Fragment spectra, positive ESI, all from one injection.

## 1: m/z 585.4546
1) x=121.1012 y=20 = C9H13+
2) x=133.1013 y=23 = C10H13+
3) x=135.1170 y=22 = C10H15+
4) x=147.1171 y=23 = C11H15+
5) x=159.1174 y=20 = C12H15+
6) x=173.1324 y=22 = C13H17+
7) x=307.2272 y=26 = C19H31O3+
8) x=335.2586 y=24 = C21H35O3+
9) x=567.4412 y=27 = C37H59O4+ (loss of H2O)
10) x=585.4513 y=100 = C37H61O5+ (precursor)
Ion formula C37H61O5+; adduct and structure open. RT = 827 s

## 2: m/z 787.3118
1) x=201.0548 y=13 = C12H9O3+
2) x=293.0813 y=15 = C18H13O4+
3) x=307.0979 y=23
4) x=323.0906 y=13 = C19H15O5+
5) x=325.1064 y=100 = C19H17O5+
6) x=326.1105 y=39
7) x=351.0891 y=64 = C8H19N2O13+
8) x=352.0906 y=11
9) x=462.1964 y=48 = C20H32NO11+
10) x=463.1906 y=23
C42H47N2O13+; most likely C42H46N2O13 as [M+H]+. No structure assigned. RT = 187 s

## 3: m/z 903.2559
1) x=97.0266 y=10
2) x=145.0502 y=7 = C6H9O4+
3) x=167.0360 y=10
4) x=177.0547 y=77 = C10H9O3+
5) x=207.0644 y=8 = C11H11O4+
6) x=245.0797 y=18
7) x=287.0547 y=100 = C15H11O6+
8) x=288.0615 y=16 = C15H12O6+•
9) x=291.0877 y=26 = C15H15O6+
10) x=900.4893 y=8
C42H47O22+; most likely C42H46O22 as [M+H]+. No structure assigned. Class: Flavonoids. RT = 138 s.
Ranked candidates for C42H46O22 [M+H]+: COc1cc(C=CC(=O)OCC2(O)COC(OC3C(Oc4c(-c5ccc(O)cc5)oc5cc(O)cc(O)c5c4=O)OC(COC4OC(C)C(O)C(O)C4O)C(O)C3O)C2O)ccc1O (in silico) (0.21); other (0.79)

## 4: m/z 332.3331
1) x=91.0545 y=40 = C7H7+
2) x=92.0596 y=10
3) x=103.0412 y=7
4) x=104.0998 y=6
5) x=119.0865 y=42 = C9H11+
6) x=212.2373 y=9 = C14H30N+ (loss of C9H12)
7) x=240.2680 y=100 = C16H34N+ (loss of C7H8)
8) x=241.2745 y=18
9) x=267.9925 y=5
10) x=332.3311 y=43 = C23H42N+ (precursor)
Ion formula C23H42N+; adduct and structure open. Class: Benzene and substituted derivatives. RT = 519 s

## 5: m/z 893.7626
1) x=163.1121 y=6 = C11H15O+
2) x=165.0917 y=29 = C10H13O2+
3) x=166.0952 y=2
4) x=205.1223 y=6 = C13H17O2+
5) x=219.1371 y=4 = C14H19O2+
6) x=289.2176 y=2
7) x=303.2286 y=2
8) x=429.3722 y=100 = C29H49O2+
9) x=430.3757 y=29
10) x=431.3764 y=5
Ion formula C58H101O6+; adduct and structure open. RT = 929 s

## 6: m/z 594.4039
1) x=161.1325 y=15 = C12H17+
2) x=255.2111 y=47 = C19H27+
3) x=256.2168 y=10
4) x=273.2215 y=8 = C19H29O+
5) x=435.2757 y=28 = C25H39O6+ (loss of C8H17NO2)
6) x=436.2774 y=8
7) x=576.3889 y=100 = C33H54NO7+ (loss of H2O)
8) x=577.3911 y=43
9) x=578.3849 y=6
10) x=594.4005 y=23 = C33H56NO8+ (precursor)
C33H56NO8+; most likely C33H55NO8 as [M+H]+. No structure assigned. RT = 121 s.
Ranked candidates for C33H55NO8 [M+H]+: CC1CNC2(OC3CC4C5CCC6CC(OC7OC(CO)C(O)C(O)C7O)CCC6(C)C5CCC4(C)C3C2C)C(O)C1 (in silico) (0.18); other (0.82)

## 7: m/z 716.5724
1) x=252.2683 y=24 = C17H34N+
2) x=253.2720 y=4
3) x=264.2682 y=100 = C18H34N+
4) x=265.2721 y=26
5) x=282.2817 y=14
6) x=506.4909 y=8 = C33H64NO2+
7) x=518.4921 y=14 = C34H64NO2+ (loss of C6H14O7)
8) x=519.4935 y=5
9) x=520.5056 y=4
10) x=536.5027 y=10 = C34H66NO3+ (loss of C6H12O6)
[M+H]+ of HexCer 34:1;O3, C40H77NO9. RT = 892 s

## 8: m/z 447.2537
1) x=95.0893 y=19
2) x=107.0852 y=14 = C8H11+
3) x=113.0000 y=28 = CH6O4P+
4) x=121.1009 y=15 = C9H13+
5) x=123.1177 y=14 = C9H15+
6) x=135.1171 y=20 = C10H15+
7) x=169.0269 y=26 = C4H10O5P+
8) x=261.2224 y=23 = C18H29O+ (loss of C4H11O6P)
9) x=335.2592 y=100 = C21H35O3+ (loss of CH5O4P)
10) x=336.2614 y=24
C22H40O7P+; most likely C22H39O7P as [M+H]+. No structure assigned. Class: Glycerophospholipids. RT = 396 s.
Ranked candidates for C22H39O7P [M+H]+: CCC=CCC=CCC=CCCCCCCCC(=O)OCC(O)COP(=O)(O)OC (in silico) (0.11); CCC=CCC=CCC=CCCCCCCCC(=O)OC(CO)COP(=O)(O)OC (in silico) (0.04); other (0.85)

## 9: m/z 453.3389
1) x=119.0855 y=31 = C9H11+
2) x=145.1023 y=27 = C11H13+
3) x=159.1185 y=29
4) x=187.1476 y=42 = C14H19+
5) x=189.1635 y=89 = C14H21+
6) x=201.1641 y=100 = C15H21+
7) x=213.1652 y=32 = C16H21+
8) x=215.1787 y=27 = C16H23+
9) x=219.1750 y=53 = C15H23O+
10) x=407.3281 y=33
Ion formula C30H45O3+; adduct and structure open. RT = 318 s

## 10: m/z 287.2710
1) x=226.2169 y=100 = C14H28NO+ (loss of C2H7NO)
2) x=226.2810 y=1
3) x=227.2193 y=14
4) x=228.2194 y=2
5) x=270.2407 y=10
C16H35N2O2+; most likely C16H34N2O2 as [M+H]+. No structure assigned. RT = 270 s.
Ranked candidates for C16H34N2O2 [M+H]+: N-[2-(2-hydroxyethylamino)ethyl]dodecanamide, CCCCCCCCCCCC(=O)NCCNCCO (0.47); N-(2-aminoethyl)-N-(2-hydroxyethyl)dodecanamide, CCCCCCCCCCCC(=O)N(CCN)CCO (0.05); other (0.48)

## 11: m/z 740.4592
1) x=145.0501 y=2 = C6H9O4+
2) x=161.1329 y=2 = C12H17+
3) x=163.0614 y=1
4) x=255.2115 y=10 = C19H27+
5) x=256.2138 y=2
6) x=273.2213 y=2 = C19H29O+
7) x=597.3293 y=1 = C31H49O11+ (loss of C8H17NO)
8) x=722.4471 y=5 = C39H64NO11+ (loss of H2O)
9) x=723.4507 y=2
10) x=740.4565 y=100 = C39H66NO12+ (precursor)
C39H66NO12+; most likely C39H65NO12 as [M+H]+. No structure assigned. Class: Steroids and steroid derivatives. RT = 173 s.
Ranked candidates for C39H65NO12 [M+H]+: gamma-Tomatine, CC1CCC2(NC1)OC1CC3C4CCC5CC(OC6OC(CO)C(OC7OC(CO)C(O)C(O)C7O)C(O)C6O)CCC5(C)C4CCC3(C)C1C2C (0.30); CC1CCC2(NC1)OC1CC3C4CCC5CC(OC6OC(CO)C(O)C(O)C6OC6OC(CO)C(O)C(O)C6O)CCC5(C)C4CCC3(C)C1C2C (in silico) (0.04); other (0.66)

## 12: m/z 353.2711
1) x=93.0713 y=58
2) x=95.0863 y=68 = C7H11+
3) x=107.0861 y=69 = C8H11+
4) x=109.1025 y=74
5) x=121.1026 y=66
6) x=135.1173 y=56 = C10H15+
7) x=145.1007 y=47 = C11H13+
8) x=149.1331 y=45 = C11H17+
9) x=187.1492 y=43 = C14H19+ (loss of C7H18O4)
10) x=261.2211 y=100 = C18H29O+ (loss of C3H8O3)
C21H37O4+; most likely C21H36O4 as [M+H]+. No structure assigned. RT = 339 s

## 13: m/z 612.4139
1) x=161.1309 y=12
2) x=255.2106 y=65 = C19H27+
3) x=256.2162 y=9
4) x=273.2213 y=13 = C19H29O+
5) x=435.2728 y=30 = C25H39O6+ (loss of C8H19NO3)
6) x=436.2749 y=9
7) x=576.3884 y=100 = C33H54NO7+ (loss of 2 H2O)
8) x=577.3928 y=47
9) x=594.4031 y=16 = C33H56NO8+ (loss of H2O)
10) x=595.4084 y=9
Ion formula C33H58NO9+; adduct and structure open. This ion alone may not settle the call. RT = 109 s

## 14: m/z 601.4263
1) x=145.1013 y=23 = C11H13+
2) x=147.0797 y=20 = C10H11O+
3) x=157.1000 y=19
4) x=159.1172 y=17 = C12H15+
5) x=165.0918 y=68 = C10H13O2+
6) x=203.1437 y=34 = C14H19O+
7) x=221.1540 y=100 = C14H21O2+
8) x=222.1577 y=20
9) x=287.2025 y=16 = C19H27O2+
10) x=340.2393 y=15 = C23H32O2+•
Ion formula C40H57O4+; adduct and structure open. Class: Prenol lipids. RT = 769 s

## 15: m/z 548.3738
1) x=104.1072 y=20 = C5H14NO+
2) x=125.0007 y=10 = C2H6O4P+
3) x=184.0733 y=100 = C5H15NO4P+
4) x=219.0013 y=9
5) x=257.0107 y=9
6) x=258.1119 y=6 = C15H16NO3+
7) x=319.1986 y=10
8) x=337.2081 y=10
9) x=473.1936 y=7
10) x=501.2325 y=7
Lipid: LPC 20:2 (C28H54NO7P, [M+H]+). Double-bond position and branching are not determined. RT = 473 s

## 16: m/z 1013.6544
1) x=104.1074 y=30 = C5H14NO+
2) x=105.1113 y=2
3) x=459.2486 y=39
4) x=460.2534 y=9
5) x=496.3397 y=3
6) x=510.3560 y=3
7) x=518.3223 y=100
8) x=519.3253 y=25
9) x=520.3291 y=5
10) x=1013.6503 y=10 = C48H100N2NaO14P2+ (precursor)
Ion formula C48H100N2NaO14P2+; adduct and structure open. RT = 425 s

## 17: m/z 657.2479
1) x=162.0533 y=19
2) x=201.0572 y=23
3) x=270.1140 y=18 = C16H16NO3+
4) x=307.0949 y=24
5) x=325.1071 y=100 = C19H17O5+
6) x=326.1141 y=15 = C19H18O5+•
7) x=351.0860 y=71 = C20H15O6+
8) x=380.1117 y=23 = C21H18NO6+
9) x=460.1746 y=14 = C27H26NO6+ (loss of C9H11NO4)
10) x=486.1504 y=14 = C25H26O10+•
C36H37N2O10+; most likely C36H36N2O10 as [M+H]+. No structure assigned. RT = 162 s.
Ranked candidates for C36H36N2O10 [M+H]+: COc1cc(C2Oc3c(OC)cc(C=CC(=O)NCC(O)c4ccc(O)cc4)cc3C2C(=O)NCC(O)c2ccc(O)cc2)ccc1O (in silico) (0.20); other (0.80)

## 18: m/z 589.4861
1) x=121.1010 y=29 = C9H13+
2) x=123.1174 y=35 = C9H15+
3) x=149.1348 y=34
4) x=261.2204 y=84 = C18H29O+
5) x=311.2579 y=97 = C19H35O3+
6) x=335.2602 y=70 = C21H35O3+
7) x=337.2722 y=26 = C21H37O3+
8) x=571.4690 y=62
9) x=587.5479 y=57
10) x=589.4801 y=100 = C37H65O5+ (precursor)
C37H65O5+; most likely C37H64O5 as [M+H]+. No structure assigned. RT = 911 s

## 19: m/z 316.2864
1) x=93.0707 y=28 = C7H9+
2) x=95.0883 y=26
3) x=109.1004 y=19 = C8H13+
4) x=121.0987 y=18
5) x=250.2559 y=17
6) x=254.2478 y=18 = C16H32NO+ (loss of C2H6O2)
7) x=262.2526 y=27 = C18H32N+ (loss of 3 H2O)
8) x=280.2637 y=100 = C18H34NO+ (loss of 2 H2O)
9) x=281.2660 y=20
10) x=298.2770 y=29
Ion formula C18H38NO3+; adduct and structure open. RT = 332 s

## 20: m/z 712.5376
1) x=231.2110 y=10 = C17H27+
2) x=243.2112 y=6 = C18H27+
3) x=248.2350 y=18
4) x=249.2395 y=4
5) x=260.2371 y=100 = C18H30N+
6) x=261.2412 y=18
7) x=262.2506 y=6
8) x=278.2483 y=16 = C18H32NO+
9) x=514.4594 y=6
10) x=532.4720 y=12 = C34H62NO3+ (loss of C6H12O6)
C40H74NO9+; most likely C40H73NO9 as [M+H]+. No structure assigned. RT = 796 s

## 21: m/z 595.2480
1) x=121.0665 y=26
2) x=171.0449 y=21 = C11H7O2+
3) x=235.0764 y=12 = C16H11O2+
4) x=277.0870 y=44 = C18H13O3+
5) x=278.0888 y=13
6) x=295.0969 y=100 = C18H15O4+
7) x=296.1001 y=20
8) x=321.0753 y=87 = C19H13O5+
9) x=322.0809 y=15
10) x=432.1808 y=19 = C26H26NO5+ (loss of C9H9NO2)
C35H35N2O7+; most likely C35H34N2O7 as [M+H]+. No structure assigned. RT = 246 s.
Ranked candidates for C35H34N2O7 [M+H]+: COc1cc(C2Oc3ccc(C=CC(=O)NCCc4ccc(O)cc4)cc3C2C(=O)NCCc2ccc(O)cc2)ccc1O (0.30); other (0.70)

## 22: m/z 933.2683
1) x=167.0351 y=13
2) x=175.0397 y=9 = C10H7O3+
3) x=207.0665 y=60 = C11H11O4+
4) x=209.0748 y=6
5) x=263.1360 y=5
6) x=275.0936 y=14
7) x=287.0551 y=100 = C15H11O6+
8) x=288.0571 y=18
9) x=303.0922 y=7 = C9H19O11+
10) x=321.0968 y=13 = C16H17O7+
Ion formula C43H49O23+; adduct and structure open. RT = 127 s

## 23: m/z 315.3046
1) x=105.0718 y=5
2) x=134.1036 y=4
3) x=156.8997 y=5
4) x=206.1898 y=5
5) x=254.2470 y=100 = C16H32NO+ (loss of C2H7NO)
6) x=255.2515 y=24
7) x=298.2760 y=16 = C18H36NO2+ (loss of NH3)
C18H39N2O2+; most likely C18H38N2O2 as [M+H]+. No structure assigned. RT = 336 s.
Ranked candidates for C18H38N2O2 [M+H]+: N-[2-(2-hydroxyethylamino)ethyl]tetradecanamide, CCCCCCCCCCCCCC(=O)NCCNCCO (0.30); N-(2-aminoethyl)-N-(2-hydroxyethyl)tetradecanamide, CCCCCCCCCCCCCC(=O)N(CCN)CCO (0.07); other (0.63)

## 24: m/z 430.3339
1) x=112.0761 y=20 = C6H10NO+
2) x=124.1120 y=3
3) x=161.1324 y=8 = C12H17+
4) x=271.2063 y=9 = C19H27O+ (loss of C8H17NO2)
5) x=273.2208 y=3
6) x=412.3206 y=100 = C27H42NO2+ (loss of H2O)
7) x=413.3247 y=31
8) x=414.3292 y=4
9) x=428.3131 y=2
10) x=430.3312 y=2 = C27H44NO3+ (precursor)
C27H44NO3+; most likely C27H43NO3 as [M+H]+. No structure assigned. RT = 236 s.
Ranked candidates for C27H43NO3 [M+H]+: CC1CNC2C(C)C3C(CC4C5CCC6CC(=O)CCC6(C)C5CCC43C)OC2(O)C1 (in silico) (0.10); CC1CNC2C(C)C3CCC4C5CCC6CC(O)CCC6(C)C5CC4(C)C3OC23OC13 (0.04); CC1CNC2(OC3CC4C5CCC6CC(=O)CCC6(C)C5CCC4(C)C3C2C)C(O)C1 (in silico) (0.03); other (0.83)

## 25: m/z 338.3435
1) x=95.0861 y=85 = C7H11+
2) x=97.1010 y=68 = C7H13+
3) x=100.0762 y=64 = C5H10NO+
4) x=107.0864 y=78 = C8H11+
5) x=109.1013 y=67 = C8H13+
6) x=111.0804 y=77
7) x=114.0919 y=93 = C6H12NO+
8) x=121.1011 y=80 = C9H13+
9) x=135.1167 y=100 = C10H15+
10) x=338.3427 y=71 = C22H44NO+ (precursor)
Level 3: C22H43NO | [M+H]+ | FA 22:1 amide or isomer. The chain is known only by its carbons and double bonds. RT = 822 s

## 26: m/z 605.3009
1) x=134.0341 y=7
2) x=149.0188 y=6
3) x=230.9953 y=10 = C8H7O6S+
4) x=249.0034 y=12
5) x=317.1774 y=7
6) x=337.8911 y=6
7) x=359.2461 y=7
8) x=379.2856 y=100 = C23H39O4+
9) x=380.2891 y=16
10) x=605.2992 y=6 = C27H50NaO11S+ (precursor)
C27H50NaO11S+; most likely C27H50O11S as [M+Na]+. No structure assigned. Class: Glycerolipids. RT = 432 s

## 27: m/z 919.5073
1) x=134.9821 y=26 = CH5NaO4P+
2) x=337.2758 y=23 = C21H37O3+
3) x=338.2804 y=6
4) x=339.2900 y=4
5) x=359.2575 y=8
6) x=416.3415 y=3
7) x=471.2492 y=100
8) x=472.2549 y=27
9) x=473.2617 y=5
10) x=493.2404 y=4
Ion formula C44H82NaO14P2+; adduct and structure open. RT = 441 s

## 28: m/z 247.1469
1) x=118.0648 y=52 = C8H8N+ (loss of C6H11NO2)
2) x=135.0451 y=10 = C8H7O2+ (loss of C6H12N2)
3) x=142.0663 y=16 = C10H8N+ (loss of C4H11NO2)
4) x=143.0727 y=23 = C10H9N+•
5) x=144.0803 y=35 = C10H10N+ (loss of C4H9NO2)
6) x=145.0262 y=7
7) x=146.0605 y=100 = C9H8NO+ (loss of C5H11NO)
8) x=147.0646 y=8
9) x=170.0606 y=13 = C11H8NO+ (loss of C3H11NO)
10) x=188.0727 y=24
Ion formula C14H19N2O2+; adduct and structure open. Class: Carboxylic acids and derivatives. RT = 38 s

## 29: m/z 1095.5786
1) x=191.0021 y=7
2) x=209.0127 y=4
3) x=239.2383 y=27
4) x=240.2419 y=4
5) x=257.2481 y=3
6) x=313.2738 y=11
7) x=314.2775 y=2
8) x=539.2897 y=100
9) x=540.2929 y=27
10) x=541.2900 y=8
No annotation. RT = 401 s

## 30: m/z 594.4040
1) x=149.0954 y=10 = C10H13O+
2) x=161.1293 y=11
3) x=255.2112 y=74 = C19H27+
4) x=256.2137 y=27
5) x=273.2239 y=16
6) x=435.2768 y=23 = C25H39O6+ (loss of C8H17NO2)
7) x=576.3916 y=100 = C33H54NO7+ (loss of H2O)
8) x=577.3925 y=48
9) x=578.3977 y=12
10) x=594.4073 y=12 = C33H56NO8+ (precursor)
C33H56NO8+; most likely C33H55NO8 as [M+H]+. No structure assigned. Class: Steroids and steroid derivatives. RT = 74 s.
Ranked candidates for C33H55NO8 [M+H]+: CC1CNC2(OC3CC4C5CCC6CC(OC7OC(CO)C(O)C(O)C7O)CCC6(C)C5CCC4(C)C3C2C)C(O)C1 (in silico) (0.18); other (0.82)

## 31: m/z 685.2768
1) x=137.0569 y=12 = C6H8F3+
2) x=173.0618 y=10
3) x=202.0565 y=13 = C4H12NO8+
4) x=293.0817 y=28
5) x=307.0985 y=26
6) x=308.1073 y=11
7) x=325.1062 y=100
8) x=326.1068 y=23
9) x=351.0853 y=40
10) x=352.0858 y=16
Best formula C36H39F3N2O8 as [M+H]+; not identified further. RT = 250 s

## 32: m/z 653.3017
1) x=454.1741 y=8
2) x=559.2321 y=31
3) x=560.2363 y=13
4) x=561.2479 y=100
5) x=562.2533 y=47
6) x=563.2567 y=12
7) x=589.2398 y=12
8) x=619.2618 y=8
9) x=621.2687 y=55 = C36H37N4O6+ (loss of CH4O)
10) x=622.2780 y=24 = C36H38N4O6+•
C37H41N4O7+; most likely C37H40N4O7 as [M+H]+. No structure assigned. RT = 705 s.
Ranked candidates for C37H40N4O7 [M+H]+: C=Cc1c2[nH]c(c1C)C=C1N=C(C(=C(O)C(=O)OC)C3=NC(=CC4=NC(=C2)C(C)=C4CC)C(C)=C3C(=O)OC)C(CCC(=O)OC)C1C (0.14); C=Cc1c(C)c2cc3nc(c4c5nc(cc6[nH]c(cc1[nH]2)c(C)c6CC)C(C)=C5C(=O)OC4(OC)C(=O)OC)C(CCC(=O)OC)C3C (0.09); C=CC1=C(C)C2=NC1=Cc1[nH]c(c(CC)c1C)C=C1N=C(C(C(=O)OC)=C1C)C(C(=O)OC)=C1N=C(C2=CO)C(C)C1CCC(=O)OC (0.08); other (0.69)

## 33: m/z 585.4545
1) x=121.1017 y=27 = C9H13+
2) x=133.1005 y=44 = C10H13+
3) x=135.1162 y=29 = C10H15+
4) x=145.1016 y=34 = C11H13+
5) x=149.1322 y=28 = C11H17+
6) x=159.1178 y=28 = C12H15+
7) x=261.2211 y=28 = C18H29O+
8) x=307.2255 y=34 = C19H31O3+
9) x=335.2598 y=32 = C21H35O3+
10) x=585.4521 y=100 = C37H61O5+ (precursor)
Ion formula C37H61O5+; adduct and structure open. RT = 740 s

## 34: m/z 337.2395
1) x=91.0571 y=9
2) x=107.0515 y=9
3) x=119.0852 y=8 = C9H11+
4) x=121.0661 y=10
5) x=123.0499 y=9
6) x=223.1340 y=51 = C13H19O3+ (loss of C7H14O)
7) x=236.8756 y=8
8) x=261.1486 y=9
9) x=291.1963 y=100 = C18H27O3+ (loss of C2H6O)
10) x=292.1990 y=34
Ion formula C20H33O4+; adduct and structure open. RT = 523 s.
Ranked candidates for C20H32O4 [M+H]+: 4-(11-ethoxyundecoxy)benzoic acid, CCOCCCCCCCCCCCOc1ccc(C(=O)O)cc1 (0.07); other (0.93)

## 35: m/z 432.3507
1) x=147.1166 y=8 = C11H15+
2) x=149.0957 y=5 = C10H13O+
3) x=161.1324 y=29 = C12H17+
4) x=162.1348 y=5
5) x=255.2095 y=20
6) x=273.2219 y=72 = C19H29O+ (loss of C8H17NO2)
7) x=274.2248 y=18
8) x=414.3370 y=100 = C27H44NO2+ (loss of H2O)
9) x=415.3378 y=29
10) x=432.3465 y=8 = C27H46NO3+ (precursor)
C27H46NO3+; most likely C27H45NO3 as [M+H]+. No structure assigned. RT = 110 s.
Ranked candidates for C27H45NO3 [M+H]+: CC1CNC2(OC3CC4C5CCC6CC(O)CCC6(C)C5CCC4(C)C3C2C)C(O)C1 (0.09); CC1CNC2C(C)C3C(CC4C5CCC6CC(O)CCC6(C)C5CCC43C)OC2(O)C1 (0.04); CC1CNC2(CC1O)OC1CC3C4CCC5CC(O)CCC5(C)C4CCC3(C)C1C2C (0.04); other (0.83)

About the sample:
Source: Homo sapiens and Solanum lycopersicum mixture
Acquired on: maXis
This injection: serum percent: 25; material: mixture of human serum (NIST SRM 1950), human fecal extracts and tomato seedling extract; extract: 70/30 methanol/water, SPE Oasis HLB
Project: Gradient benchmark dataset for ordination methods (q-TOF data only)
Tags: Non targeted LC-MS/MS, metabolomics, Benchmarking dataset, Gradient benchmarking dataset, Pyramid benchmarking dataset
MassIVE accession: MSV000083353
